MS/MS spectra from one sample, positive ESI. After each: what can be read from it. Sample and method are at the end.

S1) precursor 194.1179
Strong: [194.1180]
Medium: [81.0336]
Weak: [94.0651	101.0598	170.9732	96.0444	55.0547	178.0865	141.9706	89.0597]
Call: The ion is C11H16NO2+. Confidence 0.97. Elutes at 0.4 min.
Structure candidates for C11H16NO2 [M]+, most likely first: 28% 5-(4-methylpyridin-1-ium-1-yl)pentanoic acid, Cc1cc[n+](CCCCC(=O)O)cc1 | 25% 5-(2-methylpyridin-1-ium-1-yl)pentanoic acid, Cc1cccc[n+]1CCCCC(=O)O | 47% other
Peak assignments: 194.1180 = C11H16NO2+ (precursor) | 178.0865 = C10H12NO2+ loss of CH4 | 101.0598 = C5H9O2+ loss of C6H7N | 96.0444 = C5H6NO+ loss of C6H10O | 94.0651 = C6H8N+ loss of C5H8O2 | 81.0336 = C5H5O+ loss of C6H11NO | 55.0547 = C4H7+ loss of C7H9NO2

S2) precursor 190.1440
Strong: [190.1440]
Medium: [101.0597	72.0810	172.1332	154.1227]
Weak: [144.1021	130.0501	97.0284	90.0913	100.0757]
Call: C9H20NO3+; most likely C9H19NO3 as [M+H]+. No structure assigned. Confidence 0.94. Elutes at 0.4 min.
Structure candidates for C9H19NO3 [M+H]+, most likely first: 8% CC(O)C(C)NCCCCC(=O)O (in silico) | 7% 5-(4-hydroxybutylamino)pentanoic acid, O=C(O)CCCCNCCCCO | 85% other
Peak assignments: 190.1440 = C9H20NO3+ (precursor) | 172.1332 = C9H18NO2+ loss of H2O | 154.1227 = C9H16NO+ loss of 2 H2O | 144.1021 = C7H14NO2+ loss of C2H6O | 101.0597 = C5H9O2+ loss of C4H11NO | 100.0757 = C5H10NO+ loss of C4H10O2 | 97.0284 = C5H5O2+ loss of C4H15NO | 90.0913 = C4H12NO+ loss of C5H8O2 | 72.0810 = C4H10N+ loss of C5H10O3

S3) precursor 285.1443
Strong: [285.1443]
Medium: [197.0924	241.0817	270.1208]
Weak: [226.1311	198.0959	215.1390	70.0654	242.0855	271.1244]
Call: [M+H]+, C13H20N2O5, CC=CNC1=C(OC)C(=NCC(=O)O)CC(O)(CO)C1, Palythene [level 2] Alternative with the same formula: CCC=NC1=C(OC)C(=NCC(=O)O)CC(O)(CO)C1. (Organic acids and derivatives / Carboxylic acids and derivatives). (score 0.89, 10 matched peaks). Elutes at 0.5 min.
Peak assignments: 285.1443 = C13H21N2O5+ (precursor) | 270.1208 = C12H18N2O5+• | 241.0817 = C10H13N2O5+ loss of C3H8 | 226.1311 = C11H18N2O3+• | 197.0924 = C9H13N2O3+ loss of C4H8O2

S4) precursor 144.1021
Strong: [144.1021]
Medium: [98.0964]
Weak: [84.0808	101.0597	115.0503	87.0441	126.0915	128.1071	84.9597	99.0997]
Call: The ion is C7H14NO2+. Confidence 1.00. Elutes at 0.3 min.
Peak assignments: 144.1021 = C7H14NO2+ (precursor) | 126.0915 = C7H12NO+ loss of H2O | 101.0597 = C5H9O2+ loss of C2H5N | 98.0964 = C6H12N+ loss of CH2O2 | 87.0441 = C4H7O2+ loss of C3H7N | 84.0808 = C5H10N+ loss of C2H4O2

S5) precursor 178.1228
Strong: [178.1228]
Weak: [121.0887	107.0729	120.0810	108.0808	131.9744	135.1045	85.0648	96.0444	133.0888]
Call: The ion is C11H16NO+. Confidence 0.98. Elutes at 0.5 min.
Peak assignments: 178.1228 = C11H16NO+ (precursor) | 135.1045 = C9H13N+• | 121.0887 = C8H11N+• | 120.0810 = C8H10N+ loss of C3H6O | 108.0808 = C7H10N+ loss of C4H6O | 107.0729 = C7H9N+• | 96.0444 = C5H6NO+ loss of C6H10 | 85.0648 = C5H9O+ loss of C6H7N

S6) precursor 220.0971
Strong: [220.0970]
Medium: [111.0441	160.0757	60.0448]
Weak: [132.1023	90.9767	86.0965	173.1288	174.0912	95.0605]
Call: Ion formula probably C12H14NO3+. Confidence 0.84. Elutes at 0.6 min.
Peak assignments: 220.0970 = C12H14NO3+ (precursor) | 174.0912 = C11H12NO+ loss of CH2O2 | 160.0757 = C10H10NO+ loss of C2H4O2 | 111.0441 = C6H7O2+ loss of C6H7NO | 60.0448 = C2H6NO+ loss of C10H8O2

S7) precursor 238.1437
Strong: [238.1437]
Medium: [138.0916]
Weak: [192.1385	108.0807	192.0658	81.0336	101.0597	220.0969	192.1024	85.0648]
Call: C13H20NO3+; most likely C13H19NO3 as [M+H]+. No structure assigned. Confidence 0.84. Elutes at 0.5 min.
Structure candidates for C13H19NO3 [M+H]+, most likely first: 21% 7-Angelylretronecine, CC=C(C)C(=O)OC1CCN2CC=C(CO)C12 | 4% CC=C(C)C(=O)OC1CC2C(CO)=CCN2C1 | 4% CC=C(C)C(=O)OCC1=CCN2CC(O)CC12 | 3% CC=C(C)C(=O)OCC1=CCN2CCC(O)C12 | 68% other
Peak assignments: 238.1437 = C13H20NO3+ (precursor) | 192.1385 = C12H18NO+ loss of CH2O2 | 192.1024 = C11H14NO2+ loss of C2H6O | 138.0916 = C8H12NO+ loss of C5H8O2 | 108.0807 = C7H10N+ loss of C6H10O3 | 101.0597 = C5H9O2+ loss of C8H11NO | 85.0648 = C5H9O+ loss of C8H11NO2 | 81.0336 = C5H5O+ loss of C8H15NO2

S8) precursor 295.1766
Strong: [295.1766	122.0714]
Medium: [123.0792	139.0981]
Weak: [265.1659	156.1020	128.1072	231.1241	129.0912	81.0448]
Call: The ion is C14H23N4O3+. Confidence 0.94. Elutes at 0.5 min.
Peak assignments: 295.1766 = C14H23N4O3+ (precursor) | 265.1659 = C13H21N4O2+ loss of CH2O | 231.1241 = C12H15N4O+ loss of C2H8O2 | 156.1020 = C8H14NO2+ loss of C6H9N3O | 139.0981 = C6H11N4+ loss of C8H12O3 | 129.0912 = C7H13O2+ loss of C7H10N4O | 128.1072 = C7H14NO+ loss of C7H9N3O2 | 123.0792 = C6H9N3+• | 122.0714 = C6H8N3+ loss of C8H15NO3 | 81.0448 = C4H5N2+

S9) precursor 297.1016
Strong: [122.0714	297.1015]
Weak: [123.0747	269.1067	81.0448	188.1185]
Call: C12H17N4O3S+; most likely C12H16N4O3S as [M+H]+. No structure assigned. Confidence 0.71. Elutes at 0.4 min.
Peak assignments: 297.1015 = C12H17N4O3S+ (precursor) | 269.1067 = C11H17N4O2S+ loss of CO | 122.0714 = C6H8N3+ loss of C6H9NO3S

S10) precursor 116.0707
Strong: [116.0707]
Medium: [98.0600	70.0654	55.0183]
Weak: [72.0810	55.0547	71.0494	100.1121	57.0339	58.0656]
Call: The ion is C5H10NO2+. Confidence 1.00. Elutes at 0.3 min.
Peak assignments: 116.0707 = C5H10NO2+ (precursor) | 98.0600 = C5H8NO+ loss of H2O | 72.0810 = C4H10N+ loss of CO2 | 71.0494 = C4H7O+ loss of CH3NO | 70.0654 = C4H8N+ loss of CH2O2 | 58.0656 = C3H8N+ loss of C2H2O2 | 57.0339 = C3H5O+ loss of C2H5NO | 55.0547 = C4H7+ loss of CH3NO2 | 55.0183 = C3H3O+ loss of C2H7NO

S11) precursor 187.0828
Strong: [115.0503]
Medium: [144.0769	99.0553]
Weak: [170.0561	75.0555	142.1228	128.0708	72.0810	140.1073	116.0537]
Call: C6H11N4O3+; most likely C6H10N4O3 as [M+H]+. No structure assigned. Confidence 0.78. Elutes at 0.3 min.
Peak assignments: 170.0561 = C6H8N3O3+ loss of NH3 | 144.0769 = C5H10N3O2+ loss of HNCO | 115.0503 = C4H7N2O2+ loss of C2H4N2O | 99.0553 = C4H7N2O+ loss of C2H4N2O2 | 75.0555 = C2H7N2O+ loss of C4H4N2O2 | 72.0810 = C4H10N+ loss of C2HN3O3

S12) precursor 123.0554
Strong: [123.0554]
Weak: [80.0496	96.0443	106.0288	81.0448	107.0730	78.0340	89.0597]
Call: The ion is C6H7N2O+. Likely class: Pyridines and derivatives. Confidence 1.00. Elutes at 0.3 min.
Peak assignments: 123.0554 = C6H7N2O+ (precursor) | 106.0288 = C6H4NO+ loss of NH3 | 96.0443 = C5H6NO+ loss of HCN | 81.0448 = C4H5N2+ loss of C2H2O | 80.0496 = C5H6N+ loss of HNCO

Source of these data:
Source: Homo sapiens
MS platform: Q Exactive
Preparation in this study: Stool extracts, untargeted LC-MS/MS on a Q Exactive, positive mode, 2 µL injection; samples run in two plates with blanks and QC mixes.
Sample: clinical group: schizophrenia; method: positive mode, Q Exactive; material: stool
Data set: Schizophrenia and aging study
